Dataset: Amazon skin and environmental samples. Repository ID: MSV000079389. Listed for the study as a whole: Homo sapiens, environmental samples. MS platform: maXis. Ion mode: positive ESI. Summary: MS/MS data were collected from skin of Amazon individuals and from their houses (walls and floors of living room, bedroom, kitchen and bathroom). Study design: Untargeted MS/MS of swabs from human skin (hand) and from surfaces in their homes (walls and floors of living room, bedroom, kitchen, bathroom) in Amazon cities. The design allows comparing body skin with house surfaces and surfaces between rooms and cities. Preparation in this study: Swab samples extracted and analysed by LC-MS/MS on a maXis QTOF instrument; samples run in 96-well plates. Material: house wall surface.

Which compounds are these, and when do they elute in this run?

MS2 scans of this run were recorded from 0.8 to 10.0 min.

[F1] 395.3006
89.059 ... 84 [C4H9O2+], 90.063 ... 7, 91.077 ... 7
113.132 ... 15 [C8H17+], 117.091 ... 14 [C6H13O2+], 123.080 ... 7 [C8H11O+]
127.114 ... 7, 133.086 ... 80 [C6H13O3+], 134.090 ... 10
157.159 ... 18 [C10H21O+], 158.166 ... 7, 165.130 ... 9
177.112 ... 60 [C8H17O4+], 178.112 ... 10, 195.125 ... 9
201.186 ... 33 [C12H25O2+], 202.182 ... 7, 221.138 ... 10 [C10H21O5+]
222.143 ... 7, 223.127 ... 8, 239.147 ... 8
245.212 ... 14 [C14H29O3+], 283.175 ... 48 [C12H27O7+], 284.174 ... 8
351.276 ... 9 [C18H39O6+ (loss of C2H4O)], 359.255 ... 7, 393.224 ... 11
395.302 ... 100 [precursor]
[F2] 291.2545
85.102 ... 15 [C6H13+], 86.103 ... 9, 89.060 ... 62
99.116 ... 8 [C7H15+], 107.070 ... 7 [C4H11O3+], 133.085 ... 44
141.163 ... 10 [C10H21+], 151.097 ... 100 [C6H15O4+], 152.100 ... 10
185.191 ... 11 [C12H25O+], 247.227 ... 4 [C14H31O3+ (loss of C2H4O)], 291.253 ... 55 [precursor]
[F3] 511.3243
181.049 ... 28 [C9H9O4+], 182.053 ... 4, 267.157 ... 100
268.160 ... 15, 343.102 ... 7
[F4] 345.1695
109.031 ... 13, 113.061 ... 11, 129.056 ... 11
133.064 ... 18 [C9H9O+], 134.070 ... 10, 135.080 ... 15 [C9H11O+]
137.060 ... 100 [C8H9O2+], 138.062 ... 9, 144.094 ... 9
155.109 ... 13, 163.076 ... 63 [C10H11O2+], 164.077 ... 13
165.092 ... 11 [C10H13O2+], 175.109 ... 11, 177.091 ... 17 [C11H13O2+]
181.050 ... 72 [C9H9O4+], 185.124 ... 10, 194.098 ... 10
197.121 ... 15, 199.058 ... 13, 203.108 ... 10
205.132 ... 20, 225.125 ... 10, 250.123 ... 9
252.135 ... 9, 295.132 ... 13 [C19H19O3+ (loss of CH6O2)], 325.092 ... 13
327.159 ... 40 [C20H23O4+ (loss of H2O)]
[F5] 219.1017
107.084 ... 4, 109.062 ... 3, 111.045 ... 7 [C6H7O2+]
129.071 ... 4, 131.053 ... 4, 131.085 ... 6 [C10H11+ (loss of C3H4O3)]
132.087 ... 4, 141.134 ... 4, 145.059 ... 6
153.091 ... 4 [C9H13O2+ (loss of C4H2O)], 157.064 ... 11 [C11H9O+ (loss of C2H6O2)], 158.074 ... 4
159.078 ... 11, 160.080 ... 5, 169.065 ... 7 [C12H9O+ (loss of CH6O2)]
174.066 ... 16, 175.071 ... 6, 176.148 ... 4
183.108 ... 3, 183.142 ... 4, 186.068 ... 8 [C12H10O2+•]
188.079 ... 3, 189.091 ... 36 [C12H13O2+ (loss of CH2O)], 191.110 ... 6
200.062 ... 7, 201.090 ... 17 [C13H13O2+ (loss of H2O)], 202.094 ... 6
219.103 ... 100 [precursor]
[F6] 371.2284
89.060 ... 44 [C4H9O2+], 90.064 ... 8, 107.049 ... 6 [C7H7O+]
108.080 ... 6, 127.080 ... 5, 133.087 ... 53 [C6H13O3+]
134.090 ... 6, 135.094 ... 6, 151.107 ... 5
157.107 ... 5, 167.072 ... 5, 169.088 ... 5
177.112 ... 26 [C8H17O4+], 204.058 ... 6, 209.154 ... 10 [C13H21O2+]
215.095 ... 5, 221.143 ... 9, 221.170 ... 6
258.111 ... 5, 264.122 ... 7, 265.162 ... 6
283.175 ... 13 [C12H27O7+ (loss of C4H8O2)], 327.202 ... 10 [C14H31O8+ (loss of C2H4O)], 352.210 ... 6
369.153 ... 5, 369.184 ... 9, 369.296 ... 9
371.229 ... 100 [precursor]
[F7] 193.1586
81.072 ... 7, 91.053 ... 7, 93.070 ... 17 [C7H9+]
94.067 ... 9, 107.083 ... 13, 109.064 ... 7 [C7H9O+ (loss of C6H12)]
109.105 ... 6, 119.049 ... 6, 119.084 ... 25
121.103 ... 6, 123.085 ... 9, 123.118 ... 9 [C9H15+ (loss of C4H6O)]
133.102 ... 22 [C10H13+ (loss of C3H8O)], 135.081 ... 9 [C9H11O+ (loss of C4H10)], 135.117 ... 100 [C10H15+ (loss of C3H6O)]
136.121 ... 14, 137.095 ... 14, 147.113 ... 6
149.134 ... 7, 150.070 ... 11, 160.050 ... 6
163.070 ... 9, 170.064 ... 6, 170.975 ... 6
172.069 ... 7, 175.148 ... 82 [C13H19+ (loss of H2O)], 176.149 ... 15
193.159 ... 55 [precursor]
[F8] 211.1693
93.070 ... 11 [C7H9+], 97.064 ... 15 [C6H9O+], 99.044 ... 75 [C5H7O2+]
99.080 ... 30 [C6H11O+], 105.072 ... 9, 107.084 ... 14
109.100 ... 15, 113.059 ... 11 [C6H9O2+ (loss of C7H14)], 114.063 ... 9
119.087 ... 22, 123.078 ... 14, 133.102 ... 45
134.104 ... 17, 135.081 ... 18, 135.116 ... 90 [C10H15+ (loss of C3H8O2)]
136.117 ... 9, 137.096 ... 11 [C9H13O+ (loss of C4H10O)], 141.091 ... 30 [C8H13O2+ (loss of C5H10)]
141.129 ... 9, 150.063 ... 10, 153.091 ... 13 [C9H13O2+ (loss of C4H10)]
153.126 ... 25 [C10H17O+ (loss of C3H6O)], 167.103 ... 13, 175.147 ... 100 [C13H19+ (loss of 2 H2O)]
176.149 ... 18, 193.157 ... 63, 194.160 ... 19
211.169 ... 62 [precursor]
[F9] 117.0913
75.044 ... 5 [C3H7O2+ (loss of C3H6)], 81.071 ... 3 [C6H9+ (loss of 2 H2O)], 83.049 ... 3 [C5H7O+ (loss of CH6O)]
87.044 ... 5 [C4H7O2+ (loss of C2H6)], 89.060 ... 17 [C4H9O2+ (loss of C2H4)], 97.853 ... 1
99.082 ... 1, 101.059 ... 2 [C5H9O2+ (loss of CH4)], 117.091 ... 100 [precursor]
[F10] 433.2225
107.049 ... 42 [C7H7O+], 108.052 ... 6, 121.065 ... 6 [C8H9O+]
125.097 ... 6 [C8H13O+], 131.049 ... 32 [C9H7O+], 132.054 ... 6
133.066 ... 9 [C9H9O+], 134.068 ... 6, 147.081 ... 11 [C10H11O+]
149.061 ... 6, 159.080 ... 16 [C11H11O+], 173.061 ... 9
173.096 ... 21 [C12H13O+], 187.075 ... 5 [C12H11O2+], 187.112 ... 17 [C13H15O+]
189.127 ... 8 [C13H17O+], 203.071 ... 13 [C12H11O3+], 213.126 ... 10 [C15H17O+]
249.112 ... 7 [C14H17O4+], 283.162 ... 7, 305.156 ... 8 [C21H21O2+]
307.170 ... 100 [C21H23O2+], 308.172 ... 27, 349.183 ... 22
361.180 ... 30 [C24H25O3+ (loss of H8O4)], 362.182 ... 7, 379.192 ... 9 [C24H27O4+ (loss of 3 H2O)]
433.221 ... 10 [precursor]
[F11] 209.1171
91.055 ... 10 [C7H7+], 97.993 ... 11, 107.086 ... 21 [C8H11+]
119.084 ... 10, 121.101 ... 10 [C9H13+ (loss of C3H4O3)], 125.093 ... 10
131.051 ... 23, 133.101 ... 19 [C10H13+ (loss of C2H4O3)], 135.116 ... 10
149.134 ... 11, 151.039 ... 12 [C8H7O3+ (loss of C4H10)], 151.114 ... 17
153.053 ... 15, 153.092 ... 22, 163.072 ... 18
163.111 ... 16 [C11H15O+ (loss of CH2O2)], 167.129 ... 13, 168.078 ... 39 [C9H12O3+•]
169.084 ... 22, 173.132 ... 10, 179.071 ... 26 [C10H11O3+ (loss of C2H6)]
183.118 ... 12, 191.143 ... 22, 193.091 ... 11
193.155 ... 13, 194.094 ... 100 [C11H14O3+•], 195.098 ... 15
209.118 ... 51 [precursor]
[F12] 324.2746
89.060 ... 17 [C4H9O2+], 133.086 ... 15 [C6H13O3+], 177.112 ... 5 [C8H17O4+]
195.123 ... 15 [C8H19O5+], 196.124 ... 4, 245.210 ... 4 [C14H29O3+ (loss of C2H9NO2)]
307.248 ... 100 [C16H35O5+ (loss of NH3)], 308.250 ... 18
[F13] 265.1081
117.069 ... 4 [C9H9+], 145.065 ... 23 [C10H9O+], 161.091 ... 4
163.111 ... 5 [C11H15O+], 167.102 ... 4, 173.060 ... 62 [C11H9O2+ (loss of C3H8O3)]
174.063 ... 8, 187.080 ... 4, 190.062 ... 52 [C11H10O3+•]
191.067 ... 9, 203.071 ... 11 [C12H11O3+ (loss of C2H6O2)], 205.087 ... 100 [C12H13O3+ (loss of C2H4O2)]
206.090 ... 15, 207.140 ... 6, 209.117 ... 17 [C12H17O3+ (loss of C2O2)]
217.086 ... 49 [C13H13O3+ (loss of CH4O2)], 223.096 ... 9 [C12H15O4+ (loss of C2H2O)], 235.096 ... 13 [C13H15O4+ (loss of CH2O)]
247.095 ... 4 [C14H15O4+ (loss of H2O)], 249.117 ... 6, 249.149 ... 11
265.108 ... 6 [precursor]
[F14] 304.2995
85.065 ... 1, 85.104 ... 1, 89.063 ... 3
91.054 ... 7 [C7H7+], 95.086 ... 2 [C7H11+], 102.055 ... 2
107.074 ... 1, 121.064 ... 1, 121.099 ... 1
133.084 ... 1, 139.144 ... 1, 143.110 ... 1
145.102 ... 1, 151.109 ... 1, 161.134 ... 1
179.139 ... 1, 199.169 ... 2, 212.237 ... 16 [C14H30N+ (loss of C7H8)]
213.239 ... 4, 225.217 ... 1, 226.158 ... 1
227.127 ... 1, 231.880 ... 1, 237.187 ... 1
266.221 ... 1, 287.197 ... 1, 290.220 ... 1
304.301 ... 100 [precursor]
[F15] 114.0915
85.062 ... 3, 97.064 ... 7 [C6H9O+ (loss of NH3)], 107.086 ... 4
114.091 ... 100 [precursor]
[F16] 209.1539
91.054 ... 17 [C7H7+], 93.070 ... 21 [C7H9+], 99.045 ... 16 [C5H7O2+]
99.081 ... 37 [C6H11O+], 107.088 ... 35, 109.065 ... 32 [C7H9O+]
109.101 ... 36 [C8H13+], 113.097 ... 14, 121.101 ... 24 [C9H13+ (loss of C4H8O2)]
123.081 ... 22 [C8H11O+ (loss of C5H10O)], 133.101 ... 100 [C10H13+ (loss of C3H8O2)], 134.108 ... 20 [C10H14+•]
135.079 ... 47 [C9H11O+ (loss of C4H10O)], 135.118 ... 56, 137.097 ... 17
143.086 ... 18 [C11H11+ (loss of C2H10O2)], 149.098 ... 23, 149.134 ... 45
153.090 ... 32 [C9H13O2+ (loss of C4H8)], 153.127 ... 17 [C10H17O+ (loss of C3H4O)], 163.117 ... 31
173.134 ... 34, 175.148 ... 28, 177.049 ... 16
191.111 ... 23, 191.144 ... 36 [C13H19O+ (loss of H2O)], 193.156 ... 33
209.153 ... 66 [precursor]
[F17] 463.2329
107.049 ... 100 [C7H7O+], 108.059 ... 17, 109.101 ... 20 [C8H13+]
131.049 ... 28 [C9H7O+], 133.065 ... 46 [C9H9O+], 147.081 ... 28 [C10H11O+]
148.088 ... 16 [C10H12O+•], 159.080 ... 16 [C11H11O+], 173.057 ... 32
173.098 ... 26, 187.112 ... 32 [C13H15O+], 189.129 ... 40 [C13H17O+]
233.080 ... 15 [C13H13O4+], 249.110 ... 17, 283.169 ... 83 [C19H23O2+]
284.175 ... 40, 295.168 ... 17 [C20H23O2+], 307.169 ... 99
308.169 ... 24, 319.169 ... 20 [C22H23O2+], 331.173 ... 19 [C16H27O7+]
349.179 ... 91 [C23H25O3+], 350.185 ... 28, 373.178 ... 37 [C25H25O3+ (loss of H10O5)]
391.190 ... 22 [C25H27O4+ (loss of H8O4)], 409.199 ... 39 [C25H29O5+ (loss of 3 H2O)], 461.173 ... 16
463.230 ... 33 [precursor]
[F18] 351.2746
89.060 ... 58 [C4H9O2+], 107.070 ... 5 [C4H11O3+], 111.118 ... 6 [C8H15+]
113.133 ... 11 [C8H17+], 130.101 ... 4, 133.086 ... 71 [C6H13O3+]
134.089 ... 13, 135.107 ... 4, 151.097 ... 6 [C6H15O4+]
157.160 ... 20 [C10H21O+], 177.112 ... 16 [C8H17O4+], 189.131 ... 4
195.122 ... 5 [C8H19O5+], 201.185 ... 22 [C12H25O2+], 202.190 ... 7
203.099 ... 5, 222.107 ... 4, 239.150 ... 38 [C10H23O6+]
240.151 ... 5, 246.217 ... 5, 263.226 ... 5
306.213 ... 5, 307.247 ... 6 [C16H35O5+ (loss of C2H4O)], 335.277 ... 5
339.198 ... 4, 349.198 ... 6, 349.227 ... 5
351.274 ... 100 [precursor]
[F19] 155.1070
79.055 ... 2 [C6H7+ (loss of C3H8O2)], 80.057 ... 2, 81.072 ... 2
85.029 ... 7 [C4H5O2+ (loss of C5H10)], 91.053 ... 4, 93.069 ... 14 [C7H9+ (loss of C2H6O2)]
94.071 ... 2, 94.893 ... 2, 95.050 ... 3 [C6H7O+ (loss of C3H8O)]
95.086 ... 33 [C7H11+ (loss of C2H4O2)], 96.091 ... 2, 97.066 ... 2 [C6H9O+ (loss of C3H6O)]
99.042 ... 3, 99.081 ... 6 [C6H11O+ (loss of C3H4O)], 100.087 ... 2
101.061 ... 3, 109.102 ... 21 [C8H13+ (loss of CH2O2)], 110.105 ... 2
112.081 ... 2, 113.058 ... 7, 118.049 ... 2
119.086 ... 12 [C9H11+ (loss of 2 H2O)], 120.091 ... 6, 127.112 ... 5 [C8H15O+ (loss of CO)]
137.097 ... 25 [C9H13O+ (loss of H2O)], 138.097 ... 2, 142.058 ... 2
155.107 ... 100 [precursor]
[F20] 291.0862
89.057 ... 7, 94.039 ... 6, 99.049 ... 5
109.068 ... 6, 111.010 ... 5, 111.045 ... 5
123.043 ... 50 [C7H7O2+], 133.088 ... 8, 139.038 ... 100 [C7H7O3+]
140.043 ... 10, 147.043 ... 20 [C9H7O2+], 151.098 ... 8
152.059 ... 5, 161.062 ... 11, 162.071 ... 5
165.055 ... 11 [C9H9O3+], 166.059 ... 12, 169.048 ... 8
179.070 ... 14 [C10H11O3+], 181.045 ... 13, 192.095 ... 5
207.068 ... 14, 217.083 ... 6, 226.103 ... 5
251.078 ... 5, 253.043 ... 5, 269.053 ... 6
291.087 ... 67 [precursor]
[F21] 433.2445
97.101 ... 6 [C7H13+], 125.096 ... 22 [C8H13O+], 135.079 ... 5
171.101 ... 27 [C9H15O3+], 189.111 ... 16 [C9H17O4+], 227.129 ... 81 [C12H19O4+]
228.131 ... 11, 245.139 ... 100 [C12H21O5+], 246.142 ... 16
397.222 ... 21 [C21H33O7+ (loss of 2 H2O)], 398.225 ... 7, 415.232 ... 64 [C21H35O8+ (loss of H2O)]
416.235 ... 23, 431.249 ... 5
[F22] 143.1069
81.069 ... 5, 85.064 ... 12 [C5H9O+ (loss of C3H6O)], 87.082 ... 12 [C5H11O+ (loss of C3H4O)]
94.069 ... 6, 96.054 ... 9, 96.089 ... 16
97.101 ... 36 [C7H13+ (loss of CH2O2)], 97.995 ... 3, 101.096 ... 13 [C6H13O+ (loss of C2H2O)]
107.051 ... 7, 107.086 ... 35 [C8H11+ (loss of 2 H2O)], 116.156 ... 4
118.999 ... 9, 125.096 ... 28 [C8H13O+ (loss of H2O)], 125.989 ... 10
126.101 ... 19, 129.067 ... 9, 134.058 ... 11
143.106 ... 100 [precursor]

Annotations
F1 (395.3006): C20H43O7+; most likely C20H42O7 as [M+H]+. No structure assigned. Retention time: 5.5 min.
Ranked candidates for C20H42O7 [M+H]+: CCCCCCCCOCCOCCOCCOCCOCCOCCO (27%) | other (73%)
F2 (291.2545): C16H35O4+; most likely C16H34O4 as [M+H]+. No structure assigned. Retention time: 6.3 min.
Ranked candidates for C16H34O4 [M+H]+: 2-[2-(2-decoxyethoxy)ethoxy]ethanol, CCCCCCCCCCOCCOCCOCCO (30%) | 2-[2-[2-(8-methylnonoxy)ethoxy]ethoxy]ethanol, CC(C)CCCCCCCOCCOCCOCCO (16%) | 2-[2-[2-(7-methylnonoxy)ethoxy]ethoxy]ethanol, CCC(C)CCCCCCOCCOCCOCCO (6%) | 2-[2-[2-(3-methylnonoxy)ethoxy]ethoxy]ethanol, CCCCCCC(C)CCOCCOCCOCCO (6%) | other (42%)
F3 (511.3243): Composition C26H48NaO8+; not identified further. Retention time: 3.4 min.
F4 (345.1695): Composition C20H25O5+; not identified further. Retention time: 3.3 min.
F5 (219.1017): Composition C13H15O3+; not identified further. (p = 1.00). Retention time: 3.1 min.
F6 (371.2284): Composition C16H35O9+; not identified further. Retention time: 2.9 min.
F7 (193.1586): Composition C13H21O+; not identified further. (p = 0.98). Retention time: 4.2 min.
Ranked candidates for C13H20O [M+H]+: Ionone, CC(=O)C=CC1C(C)=CCCC1(C)C (44%) | 1-(3-methyl-6-prop-1-en-2-ylcyclohex-2-en-1-yl)propan-2-one, C=C(C)C1CCC(C)=CC1CC(C)=O (5%) | other (51%)
F8 (211.1693): C13H23O2+; most likely C13H22O2 as [M+H]+. No structure assigned. Retention time: 4.2 min.
F9 (117.0913): C6H13O2+; most likely C6H12O2 as [M+H]+. No structure assigned. Class: Fatty Acyls. Retention time: 3.7 min.
Ranked candidates for C6H12O2 [M+H]+: hexanoate, CCCCCC(=O)O (37%) | 4-Methylvaleric acid, CC(C)CCC(=O)O (7%) | 2-Methylvaleric Acid, CCCC(C)C(=O)O (4%) | 2,2-dimethylbutyric acid, CCC(C)(C)C(=O)O (3%) | 2-ethylbutyric acid, CCC(CC)C(=O)O (3%) | other (46%)
F10 (433.2225): C24H33O7+; most likely C24H32O7 as [M+H]+. No structure assigned. Retention time: 3.9 min.
F11 (209.1171): Composition C12H17O3+; not identified further. (p = 0.99). Retention time: 5.1 min.
Ranked candidates for C12H16O3 [M+H]+: Elemicin, C=CCc1cc(OC)c(OC)c(OC)c1 (23%) | alpha-Asarone, CC=Cc1cc(OC)c(OC)cc1OC (20%) | Isoelemicin, CC=Cc1cc(OC)c(OC)c(OC)c1 (12%) | gamma-Asarone, C=CCc1cc(OC)c(OC)cc1OC (8%) | other (37%)
F12 (324.2746): C16H38NO5+; most likely C16H34O5 as [M+NH4]+. No structure assigned. Retention time: 5.5 min.
Ranked candidates for C16H34O5 [M+NH4]+: CCCCCCCCOCCOCCOCCOCCO (47%) | 2-[2-[2-[2-(6-methylheptoxy)ethoxy]ethoxy]ethoxy]ethanol, CC(C)CCCCCOCCOCCOCCOCCO (11%) | 2-[2-[2-[2-(5-methylheptoxy)ethoxy]ethoxy]ethoxy]ethanol, CCC(C)CCCCOCCOCCOCCOCCO (9%) | 2-[2-[2-[2-(3-methylheptoxy)ethoxy]ethoxy]ethoxy]ethanol, CCCCC(C)CCOCCOCCOCCOCCO (6%) | other (27%)
F13 (265.1081): Composition C14H17O5+; not identified further. (p = 1.00). Retention time: 3.4 min.
F14 (304.2995): Composition C21H38N+; not identified further. Retention time: 6.0 min.
F15 (114.0915): Composition C6H12NO+; not identified further. (p = 0.99). Retention time: 1.4 min.
F16 (209.1539): Composition C13H21O2+; not identified further. (p = 1.00). Retention time: 3.9 min.
F17 (463.2329): C25H35O8+; most likely C25H34O8 as [M+H]+. No structure assigned. (p = 0.95). Retention time: 3.9 min.
Ranked candidates for C25H34O8 [M+H]+: OCC1OC(OC(CCCCc2ccc(O)cc2)CCc2ccc(O)cc2)C(O)C(O)C1O (10%) | other (90%)
F18 (351.2746): C18H39O6+; most likely C18H38O6 as [M+H]+. No structure assigned. Retention time: 5.5 min.
Ranked candidates for C18H38O6 [M+H]+: 3,6,9,12,15-Pentaoxatricosan-1-ol, CCCCCCCCOCCOCCOCCOCCOCCO (27%) | other (73%)
F19 (155.1070): Composition C9H15O2+; not identified further. Possibly formed in the source. (p = 1.00). Retention time: 3.8 min.
F20 (291.0862): Composition C15H15O6+; not identified further. Retention time: 2.1 min.
Ranked candidates for C15H14O6 [M+H]+: epicatechin, Oc1cc(O)c2c(c1)OC(c1ccc(O)c(O)c1)C(O)C2 (24%) | 2-(2,3-dihydroxyphenyl)-3,4-dihydro-2H-chromene-3,5,7-triol, Oc1cc(O)c2c(c1)OC(c1cccc(O)c1O)C(O)C2 (9%) | other (67%)
F21 (433.2445): Tentative composition C21H37O9+. Retention time: 4.6 min.
F22 (143.1069): Composition C8H15O2+; not identified further. (p = 0.99). Retention time: 3.2 min.
Ranked candidates for C8H14O2 [M+H]+: CCCC1CCCC(=O)O1 (15%) | 4,6-dimethyloxepan-2-one, CC1COC(=O)CC(C)C1 (12%) | 6,7-dimethyloxepan-2-one, CC1CCCC(=O)OC1C (6%) | 7-ethyloxepan-2-one, CCC1CCCCC(=O)O1 (6%) | 6-ethyloxepan-2-one, CCC1CCCC(=O)OC1 (4%) | other (57%)
